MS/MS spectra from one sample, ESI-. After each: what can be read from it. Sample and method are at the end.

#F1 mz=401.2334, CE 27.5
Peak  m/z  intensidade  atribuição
1  401.2334  100  C24H33O5- precursor
2  207.0664  57  C11H11O4-
3  193.0507  44  C10H9O4-
4  194.0581  13  C10H10O4-•
5  165.0560  7  C9H9O3-
6  208.0694  4
7  205.0508  4  C11H9O4-
8  261.1128  4  C15H17O4-
9  180.0431  4
10  332.1628  4
11  275.1287  4  C16H19O4-
12  151.0401  4  C8H7O3-
13  163.0769  3  C10H11O2-
14  83.0138  3  C4H3O2-
15  179.0350  2
16  191.0354  2
17  289.1441  1
18  121.0663  1
19  181.0500  1
20  219.0672  1
21  219.1380  1
Call: Likely formula C24H34O5 ([M-H]-, ion C24H33O5-).

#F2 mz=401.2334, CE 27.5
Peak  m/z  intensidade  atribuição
1  401.2334  100  C24H33O5- precursor
2  193.0508  84  C10H9O4-
3  194.0582  31  C10H10O4-•
4  151.0403  7  C8H7O3-
5  207.0662  6  C11H11O4-
6  205.0507  3
7  332.1620  3
8  180.0429  3
9  165.0561  2
10  83.0140  2
Call: Likely formula C24H34O5 ([M-H]-, ion C24H33O5-). Class: Prenol lipids.

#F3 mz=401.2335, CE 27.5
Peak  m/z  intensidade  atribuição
1  401.2336  100  C24H33O5- precursor
2  193.0508  48  C10H9O4-
3  235.0977  39  C13H15O4-
4  275.1288  17  C16H19O4-
5  151.0404  10  C8H7O3-
6  237.1134  9  C13H17O4-
7  167.0353  9  C8H7O4-
8  194.0580  8  C10H10O4-•
9  180.0429  7  C9H8O4-•
10  332.1631  7  C19H24O5-•
11  205.0510  5  C11H9O4-
12  236.1007  3
13  83.0137  3  C4H3O2-
14  299.1293  3  C18H19O4-
15  207.0666  2  C11H11O4-
16  317.2116  2  C20H29O3- (loss of C4H4O2)
17  125.0609  2  C7H9O2-
18  195.0303  2  C9H7O5-
19  219.1028  2  C13H15O3-
20  123.0455  2
21  177.0196  2
22  217.0864  2
Call: Likely formula C24H34O5 ([M-H]-, ion C24H33O5-).

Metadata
Study organism: Hypericum longistylum
Acquired on: Q Exactive
Project: Reference metabolome of Hypericum longistylum, several tissues, redundant spectra removed
